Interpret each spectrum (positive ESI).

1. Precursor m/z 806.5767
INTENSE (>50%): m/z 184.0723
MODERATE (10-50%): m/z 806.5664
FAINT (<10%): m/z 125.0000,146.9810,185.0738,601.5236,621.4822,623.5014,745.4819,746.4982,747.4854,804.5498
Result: C46H81NO8P+; most likely C46H80NO8P as [M+H]+. No structure assigned. Confidence 0.93. It comes off at 6.1 min.

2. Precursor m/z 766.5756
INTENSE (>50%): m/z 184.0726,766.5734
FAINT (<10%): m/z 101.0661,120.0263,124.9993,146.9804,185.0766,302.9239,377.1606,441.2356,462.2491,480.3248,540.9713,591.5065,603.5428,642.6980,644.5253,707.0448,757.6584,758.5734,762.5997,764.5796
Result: Assigned ions: 441.2356 C23H38O6P+, 124.9993 C2H6O4P+. Ion formula C44H81NO7P+; adduct and structure open. Likely class: Glycerophospholipids. Confidence 0.98. It comes off at 6.2 min.

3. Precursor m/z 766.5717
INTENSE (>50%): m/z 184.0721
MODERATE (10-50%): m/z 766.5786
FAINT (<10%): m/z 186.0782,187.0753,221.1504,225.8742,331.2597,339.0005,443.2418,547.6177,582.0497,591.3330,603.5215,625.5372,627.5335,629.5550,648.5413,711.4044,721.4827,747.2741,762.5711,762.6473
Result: Fragments: 627.5335 C41H71O4+, 221.1504 C14H21O2+, 187.0753 C12H11O2+. [M+H]+ of PC O-36:5, C44H80NO7P (rule-based lipid annotation). It comes off at 6.2 min.

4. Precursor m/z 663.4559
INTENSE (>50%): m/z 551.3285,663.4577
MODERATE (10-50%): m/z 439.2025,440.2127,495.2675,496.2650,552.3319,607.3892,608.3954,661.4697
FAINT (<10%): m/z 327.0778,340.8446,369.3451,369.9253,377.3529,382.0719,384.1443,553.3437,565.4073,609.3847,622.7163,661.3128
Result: Main product ions: 551.3285 C34H48O4P+, 495.2675 C30H40O4P+. [M+H]+ of C42H63O4P. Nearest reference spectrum Tris(2,4-di-tert-butylphenyl)phosphate, CC(C)(C)c1ccc(OP(=O)(Oc2ccc(C(C)(C)C)cc2C(C)(C)C)Oc2ccc(C(C)(C)C)cc2C(C)(C)C)c(C(C)(C)C)c1; the fit is partial, so an isomer is as likely. It comes off at 6.3 min.

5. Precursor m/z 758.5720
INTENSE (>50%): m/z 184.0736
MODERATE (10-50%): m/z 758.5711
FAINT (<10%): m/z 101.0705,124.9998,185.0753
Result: PC 34:2, C42H80NO8P, [M+H]+; phosphatidylcholine by its class-specific fragments. Only the total of carbons and double bonds is known. It comes off at 7.3 min.

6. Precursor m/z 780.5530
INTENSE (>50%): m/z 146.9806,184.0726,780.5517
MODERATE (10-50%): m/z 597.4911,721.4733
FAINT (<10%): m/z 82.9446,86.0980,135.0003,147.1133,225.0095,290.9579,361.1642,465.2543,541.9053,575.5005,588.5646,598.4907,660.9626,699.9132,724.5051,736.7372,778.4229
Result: Ion formula C42H80NNaO8P+; adduct and structure open. This ion alone may not settle the call. Confidence 0.95. It comes off at 7.3 min.

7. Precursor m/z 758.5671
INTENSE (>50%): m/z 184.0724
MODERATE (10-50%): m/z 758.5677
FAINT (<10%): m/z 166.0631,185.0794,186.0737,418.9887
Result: Lipid: PC 34:2 (C42H80NO8P, [M+H]+). Only the total of carbons and double bonds is known. It comes off at 7.4 min.

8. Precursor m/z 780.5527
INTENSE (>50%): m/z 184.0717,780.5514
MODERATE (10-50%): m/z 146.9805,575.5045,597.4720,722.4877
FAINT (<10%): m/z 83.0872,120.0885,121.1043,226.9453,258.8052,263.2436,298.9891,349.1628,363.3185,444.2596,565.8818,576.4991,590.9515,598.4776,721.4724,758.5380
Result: Ion formula C42H80NNaO8P+; adduct and structure open. This ion alone may not settle the call. Confidence 0.95. It comes off at 7.4 min.

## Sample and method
MS platform: maXis
Study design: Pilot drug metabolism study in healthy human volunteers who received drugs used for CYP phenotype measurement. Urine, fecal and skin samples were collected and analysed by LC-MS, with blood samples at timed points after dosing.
Run details: run type: blank
Dataset: DrugMetabolism
Accession: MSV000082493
